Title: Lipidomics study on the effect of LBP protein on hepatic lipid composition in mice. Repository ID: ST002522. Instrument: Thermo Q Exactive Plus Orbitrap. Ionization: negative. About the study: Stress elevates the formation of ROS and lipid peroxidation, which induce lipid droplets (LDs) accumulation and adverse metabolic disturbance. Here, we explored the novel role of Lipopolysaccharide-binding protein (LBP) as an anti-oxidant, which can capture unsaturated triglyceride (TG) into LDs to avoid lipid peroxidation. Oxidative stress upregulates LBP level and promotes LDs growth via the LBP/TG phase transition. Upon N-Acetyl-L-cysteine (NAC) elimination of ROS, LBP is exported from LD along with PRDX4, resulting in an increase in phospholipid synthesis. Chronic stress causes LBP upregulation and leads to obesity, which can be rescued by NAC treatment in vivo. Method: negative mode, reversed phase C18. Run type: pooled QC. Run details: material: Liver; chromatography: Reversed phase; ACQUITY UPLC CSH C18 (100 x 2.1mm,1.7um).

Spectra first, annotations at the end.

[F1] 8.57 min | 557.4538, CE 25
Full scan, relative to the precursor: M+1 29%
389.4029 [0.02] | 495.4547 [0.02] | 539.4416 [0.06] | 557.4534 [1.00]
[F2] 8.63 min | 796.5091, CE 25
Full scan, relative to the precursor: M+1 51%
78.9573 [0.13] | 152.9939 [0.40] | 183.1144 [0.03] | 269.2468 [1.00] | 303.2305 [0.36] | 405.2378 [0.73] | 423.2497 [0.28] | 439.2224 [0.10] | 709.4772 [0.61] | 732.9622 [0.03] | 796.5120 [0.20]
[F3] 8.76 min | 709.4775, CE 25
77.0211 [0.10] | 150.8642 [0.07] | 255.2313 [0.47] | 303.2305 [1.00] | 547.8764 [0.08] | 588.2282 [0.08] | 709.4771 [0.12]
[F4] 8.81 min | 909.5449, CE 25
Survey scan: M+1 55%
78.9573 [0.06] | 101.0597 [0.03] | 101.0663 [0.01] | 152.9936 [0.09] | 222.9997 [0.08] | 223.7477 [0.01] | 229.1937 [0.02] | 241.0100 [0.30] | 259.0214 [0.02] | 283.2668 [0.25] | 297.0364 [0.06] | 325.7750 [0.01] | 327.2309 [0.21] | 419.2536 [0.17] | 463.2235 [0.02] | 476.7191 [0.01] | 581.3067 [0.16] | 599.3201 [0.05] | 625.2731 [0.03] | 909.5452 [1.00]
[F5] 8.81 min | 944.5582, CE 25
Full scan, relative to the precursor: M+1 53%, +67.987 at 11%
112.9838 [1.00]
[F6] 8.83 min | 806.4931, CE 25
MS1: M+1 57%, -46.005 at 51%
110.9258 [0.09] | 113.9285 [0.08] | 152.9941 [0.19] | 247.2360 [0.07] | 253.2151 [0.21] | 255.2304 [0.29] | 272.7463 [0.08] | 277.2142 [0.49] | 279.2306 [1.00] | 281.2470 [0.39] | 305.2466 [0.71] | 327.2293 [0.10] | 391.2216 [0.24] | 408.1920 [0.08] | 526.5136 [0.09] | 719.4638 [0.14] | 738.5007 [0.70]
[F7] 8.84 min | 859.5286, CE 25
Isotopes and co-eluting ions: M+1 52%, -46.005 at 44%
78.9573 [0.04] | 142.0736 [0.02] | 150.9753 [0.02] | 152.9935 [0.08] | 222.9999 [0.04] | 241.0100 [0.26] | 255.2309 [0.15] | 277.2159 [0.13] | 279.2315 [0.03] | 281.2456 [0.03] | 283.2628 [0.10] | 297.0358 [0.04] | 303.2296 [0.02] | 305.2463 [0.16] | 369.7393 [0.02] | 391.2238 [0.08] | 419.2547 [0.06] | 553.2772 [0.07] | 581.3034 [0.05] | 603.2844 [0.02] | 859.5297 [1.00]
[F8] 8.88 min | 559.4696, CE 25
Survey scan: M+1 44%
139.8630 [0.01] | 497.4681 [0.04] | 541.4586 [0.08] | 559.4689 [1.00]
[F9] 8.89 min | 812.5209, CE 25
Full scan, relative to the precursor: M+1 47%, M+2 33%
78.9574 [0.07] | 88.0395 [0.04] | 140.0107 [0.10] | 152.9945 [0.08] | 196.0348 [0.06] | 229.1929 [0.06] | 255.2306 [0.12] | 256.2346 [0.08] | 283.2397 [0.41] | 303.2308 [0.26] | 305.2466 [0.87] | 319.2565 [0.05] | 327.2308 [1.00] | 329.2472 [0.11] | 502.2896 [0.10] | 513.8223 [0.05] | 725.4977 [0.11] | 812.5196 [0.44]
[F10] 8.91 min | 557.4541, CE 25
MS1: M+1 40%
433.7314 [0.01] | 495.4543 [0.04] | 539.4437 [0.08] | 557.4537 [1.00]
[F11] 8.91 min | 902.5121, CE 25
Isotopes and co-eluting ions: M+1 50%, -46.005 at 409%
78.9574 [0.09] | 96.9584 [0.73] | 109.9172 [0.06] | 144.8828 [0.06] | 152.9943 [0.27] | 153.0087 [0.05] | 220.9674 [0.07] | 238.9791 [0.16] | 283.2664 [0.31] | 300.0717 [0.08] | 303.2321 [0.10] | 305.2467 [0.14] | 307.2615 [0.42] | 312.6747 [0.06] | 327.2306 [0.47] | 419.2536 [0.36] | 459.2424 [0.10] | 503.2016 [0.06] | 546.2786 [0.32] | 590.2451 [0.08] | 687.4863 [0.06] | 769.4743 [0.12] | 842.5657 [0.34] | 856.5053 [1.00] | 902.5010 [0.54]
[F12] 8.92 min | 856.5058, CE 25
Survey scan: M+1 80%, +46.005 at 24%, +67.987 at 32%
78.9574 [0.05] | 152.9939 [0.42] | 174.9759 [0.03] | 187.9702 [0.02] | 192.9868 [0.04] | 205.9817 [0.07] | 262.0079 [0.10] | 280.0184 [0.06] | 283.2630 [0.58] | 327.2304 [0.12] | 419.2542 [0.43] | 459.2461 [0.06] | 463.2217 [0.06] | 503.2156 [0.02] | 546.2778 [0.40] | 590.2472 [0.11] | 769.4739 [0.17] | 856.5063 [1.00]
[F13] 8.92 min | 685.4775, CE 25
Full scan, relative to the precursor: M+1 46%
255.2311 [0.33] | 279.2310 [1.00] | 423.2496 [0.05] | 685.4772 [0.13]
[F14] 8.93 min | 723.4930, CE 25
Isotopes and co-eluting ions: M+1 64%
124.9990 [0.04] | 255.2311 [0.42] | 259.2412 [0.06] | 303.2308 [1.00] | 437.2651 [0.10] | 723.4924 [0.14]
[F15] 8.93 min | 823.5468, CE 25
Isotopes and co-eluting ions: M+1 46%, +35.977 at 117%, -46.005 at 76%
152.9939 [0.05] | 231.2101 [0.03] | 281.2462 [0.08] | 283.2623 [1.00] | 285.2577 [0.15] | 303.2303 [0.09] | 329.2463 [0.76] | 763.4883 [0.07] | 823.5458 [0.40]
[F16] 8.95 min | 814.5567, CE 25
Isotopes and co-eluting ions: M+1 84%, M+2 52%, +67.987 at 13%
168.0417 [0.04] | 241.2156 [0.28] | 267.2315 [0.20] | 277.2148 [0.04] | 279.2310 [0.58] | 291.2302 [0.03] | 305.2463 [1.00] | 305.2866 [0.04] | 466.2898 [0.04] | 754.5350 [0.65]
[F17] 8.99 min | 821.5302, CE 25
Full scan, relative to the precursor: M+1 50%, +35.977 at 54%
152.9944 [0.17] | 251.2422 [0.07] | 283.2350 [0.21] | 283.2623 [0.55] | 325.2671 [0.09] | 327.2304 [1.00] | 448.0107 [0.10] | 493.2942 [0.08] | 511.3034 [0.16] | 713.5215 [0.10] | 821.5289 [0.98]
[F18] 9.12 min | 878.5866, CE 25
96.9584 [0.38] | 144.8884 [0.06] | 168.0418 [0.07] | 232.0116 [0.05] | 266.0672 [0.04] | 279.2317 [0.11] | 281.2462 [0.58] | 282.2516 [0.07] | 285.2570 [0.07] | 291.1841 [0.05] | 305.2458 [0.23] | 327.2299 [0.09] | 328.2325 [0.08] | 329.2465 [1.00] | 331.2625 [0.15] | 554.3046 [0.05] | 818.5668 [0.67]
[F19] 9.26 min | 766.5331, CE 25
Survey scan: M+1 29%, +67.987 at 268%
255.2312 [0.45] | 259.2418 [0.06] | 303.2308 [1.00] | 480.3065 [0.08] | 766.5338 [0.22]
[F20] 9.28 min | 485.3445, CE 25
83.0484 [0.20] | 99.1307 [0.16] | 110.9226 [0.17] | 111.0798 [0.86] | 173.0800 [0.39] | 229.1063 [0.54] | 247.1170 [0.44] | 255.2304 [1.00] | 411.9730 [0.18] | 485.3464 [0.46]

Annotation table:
F1 (557.4538): The ion is C36H61O4-.
Candidates for C36H62O4 [M-H]-, with the chance of each: CCCCCC=CCC1C(CCCCCC)C=CC(CCCCCCCC(=O)O)C12CCCCCCC2C(=O)O (0.17); CCCCCCC1C=CC2(CCCCCCC2C(=O)O)C(C=CCCCCCCCC(=O)O)C1CCCCCC (0.08); CCCCCC1C=CC2C(C=CC(CCCCCCCC(=O)O)C2CCCCCCCC(=O)O)C1CCCCC (0.08); none of these (0.67)
Fragment ions: 495.4547 = C35H59O- (loss of CH2O3); 539.4416 = C36H59O3- (loss of H2O); 557.4534 = C36H61O4- (precursor)
F2 (796.5091): [M-H]- of PS 17:0_20:4, C43H76NO10P (rule-based lipid annotation).
Fragment ions: 152.9939 = C3H6O5P-; 269.2468 = C17H33O2-; 303.2305 = C20H31O2-; 405.2378 = C20H38O6P-; 439.2224 = C23H36O6P-; 709.4772 = C40H70O8P- (loss of C3H5NO2); 796.5120 = C43H75NO10P- (precursor)
F3 (709.4775): CCC=CCC=CCC=CCC=CCCCCCCC(=O)OC(COC(=O)CCCCCCCCCCCCCCC)COP(=O)(O)OC or a close isomer (C40H71O8P, [M-H]-).
Candidates for C40H71O8P [M-H]-, with the chance of each: CCC=CCC=CCC=CCC=CCCCCCCC(=O)OC(COC(=O)CCCCCCCCCCCCCCC)COP(=O)(O)OC (0.22); CCCCCC=CCC=CCC=CCC=CCCCC(=O)OC(COC(=O)CCCCCCCCCCCCCCC)COP(=O)(O)CO (0.16); CCC=CCC=CCC=CCC=CCCCCCCC(=O)OC(COC(=O)CCCCCCCCCCCCCC)COP(=O)(O)OCC (0.15); CCC=CCC=CCC=CCC=CCCC(=O)OC(COC(=O)CCCCCCCCCCCCCCCCCCC)COP(=O)(O)OC (0.04); none of these (0.43)
Fragment ions: 255.2313 = C16H31O2-; 303.2305 = C20H31O2-; 709.4771 = C40H70O8P- (precursor)
F4 (909.5449): The ion is C49H82O13P-.
Fragment ions: 101.0597 = C5H9O2-; 222.9997 = C6H8O7P-; 229.1937 = C17H25-; 241.0100 = C6H10O8P-; 259.0214 = C6H12O9P-; 297.0364 = C9H14O9P-; 327.2309 = C22H31O2-; 419.2536 = C21H40O6P-; 463.2235 = C32H31O3-; 581.3067 = C27H50O11P-; 625.2731 = C31H46O11P-; 909.5452 = C49H82O13P- (precursor)
F5 (944.5582): The ion is C50H84NNaO12P-. This ion alone may not settle the call.
Fragment ions: 112.9838 = C2H2NaO4-
F6 (806.4931): [M-H]- of PS 18:3_20:3, C44H74NO10P (rule-based lipid annotation). Chain lengths come from the fragments; sn-positions and double-bond positions are open.
Fragment ions: 152.9941 = C3H6O5P-; 253.2151 = C16H29O2-; 255.2304 = C16H31O2-; 277.2142 = C18H29O2-; 279.2306 = C18H31O2-; 281.2470 = C18H33O2-; 305.2466 = C20H33O2-; 391.2216 = C19H36O6P-; 408.1920 = C21H31NO5P-
F7 (859.5286): phosphatidylinositol; PI 36:3; C45H81O13P; [M-H]-.
Fragment ions: 222.9999 = C6H8O7P-; 241.0100 = C6H10O8P-; 255.2309 = C16H31O2-; 277.2159 = C18H29O2-; 279.2315 = C18H31O2-; 281.2456 = C18H33O2-; 283.2628 = C18H35O2-; 297.0358 = C9H14O9P-; 305.2463 = C20H33O2-; 391.2238 = C26H31O3-; 581.3034 = C27H50O11P-; 859.5297 = C45H80O13P- (precursor)
F8 (559.4696): The ion is C36H63O4-.
Fragment ions: 497.4681 = C35H61O- (loss of CH2O3); 541.4586 = C36H61O3- (loss of H2O); 559.4689 = C36H63O4- (precursor)
F9 (812.5209): [M-H]- of PE 20:3_22:6, C47H76NO8P (rule-based lipid annotation).
Fragment ions: 88.0395 = C3H6NO2-; 140.0107 = C2H7NO4P-; 152.9945 = C3H6O5P-; 255.2306 = C16H31O2-; 303.2308 = C20H31O2-; 305.2466 = C20H33O2-; 327.2308 = C22H31O2-; 502.2896 = C25H45NO7P-; 725.4977 = C47H67NO5-•; 812.5196 = C47H75NO8P- (precursor)
F10 (557.4541): The ion is C36H61O4-. Likely class: Fatty Acyls.
Fragment ions: 495.4543 = C35H59O- (loss of CH2O3); 539.4437 = C36H59O3- (loss of H2O); 557.4537 = C36H61O4- (precursor)
F11 (902.5121): The ion is C47H78NNaO12P-. This ion alone may not settle the call.
Fragment ions: 305.2467 = C20H33O2-; 307.2615 = C20H35O2-; 327.2306 = C22H31O2-; 503.2016 = C23H36O10P-; 590.2451 = C28H42NNaO9P-; 687.4863 = C45H68O3P-; 856.5053 = C46H76NNaO10P- (loss of CH2O2); 902.5010 = C47H78NNaO12P- (precursor)
F12 (856.5058): The ion is C46H76NNaO10P-. This ion alone may not settle the call.
Fragment ions: 174.9759 = C3H5NaO5P-; 192.9868 = C3H7NaO6P-; 205.9817 = C3H6NNaO6P-; 262.0079 = C6H10NNaO7P-; 280.0184 = C6H12NNaO8P-; 283.2630 = C18H35O2-; 327.2304 = C22H31O2-; 459.2461 = C21H41NaO7P-; 546.2778 = C24H46NNaO9P-; 856.5063 = C46H76NNaO10P- (precursor)
F13 (685.4775): Likely formula C38H71O8P ([M-H]-, ion C38H70O8P-).
Candidates for C38H71O8P [M-H]-, with the chance of each: CCCCCC=CCC=CCCCCCCCC(=O)OCC(COP(=O)(O)OC)OC(=O)CCCCCCCCCCCCCCC (in silico) (0.13); CCCCCCC=CCCCCCCCC(=O)OCC(COP(=O)(O)OC)OC(=O)CCCCCCCC=CCCCCCCCC (0.11); CCCCCCCC=CCCCCCCCC(=O)OCC(COP(=O)(O)OC)OC(=O)CCCCCCCC=CCCCCCCC (0.04); none of these (0.72)
Fragment ions: 255.2311 = C16H31O2-; 279.2310 = C18H31O2-; 423.2496 = C20H40O7P-; 685.4772 = C38H70O8P- (precursor)
F14 (723.4930): Likely formula C41H73O8P ([M-H]-, ion C41H72O8P-).
Candidates for C41H73O8P [M-H]-, with the chance of each: CCCCCC=CCC=CCC=CCC=CCCCC(=O)OC(COC(=O)CCCCCCCCCCCCCCC)COP(=O)(O)OCC (0.45); CCC=CCC=CCC=CCCCCCCCC(=O)OC(COC(=O)CCCCCCCC=CCCCCCCCC)COP(=O)(O)OCC (0.12); none of these (0.43)
Fragment ions: 255.2311 = C16H31O2-; 259.2412 = C19H31-; 303.2308 = C20H31O2-; 437.2651 = C21H42O7P-; 723.4924 = C41H72O8P- (precursor)
F15 (823.5468): Lipid: PG 18:0_22:5 (C46H81O10P, [M-H]-).
Fragment ions: 152.9939 = C3H6O5P-; 281.2462 = C18H33O2-; 283.2623 = C18H35O2-; 303.2303 = C20H31O2-; 329.2463 = C22H33O2-; 763.4883 = C43H72O9P- (loss of C3H8O); 823.5458 = C46H80O10P- (precursor)
F16 (814.5567): phosphatidylcholine; PC 35:3; C43H80NO8P; [M+HCOO]-.
Fragment ions: 241.2156 = C15H29O2-; 267.2315 = C17H31O2-; 279.2310 = C18H31O2-; 305.2463 = C20H33O2-; 466.2898 = C22H45NO7P-; 754.5350 = C42H77NO8P- (loss of C2H4O2)
F17 (821.5302): Fragments are those of a phosphatidylglycerol (or its isomer BMP). Mass fits PG 18:0_22:6, C46H79O10P, as [M-H]-.
Fragment ions: 152.9944 = C3H6O5P-; 283.2623 = C18H35O2-; 327.2304 = C22H31O2-; 511.3034 = C31H43O6-; 713.5215 = C44H74O5P-; 821.5289 = C46H78O10P- (precursor)
F18 (878.5866): Level 3: PC 40:6 | C48H84NO8P | [M+HCOO]-.
Fragment ions: 168.0418 = C4H11NO4P-; 279.2317 = C18H31O2-; 281.2462 = C18H33O2-; 285.2570 = C21H33-; 305.2458 = C20H33O2-; 327.2299 = C22H31O2-; 329.2465 = C22H33O2-; 331.2625 = C22H35O2-; 554.3046 = C25H49NO10P-; 818.5668 = C47H81NO8P- (loss of C2H4O2)
F19 (766.5331): The ion is C43H77NO8P-.
Fragment ions: 255.2312 = C16H31O2-; 259.2418 = C19H31-; 303.2308 = C20H31O2-; 480.3065 = C23H47NO7P-; 766.5338 = C43H77NO8P- (precursor)
F20 (485.3445): The ion is C27H49O7-. Likely class: Glycerolipids.
Fragment ions: 111.0798 = C7H11O-; 173.0800 = C8H13O4-; 229.1063 = C11H17O5-; 247.1170 = C11H19O6-; 255.2304 = C16H31O2-; 485.3464 = C27H49O7- (precursor)
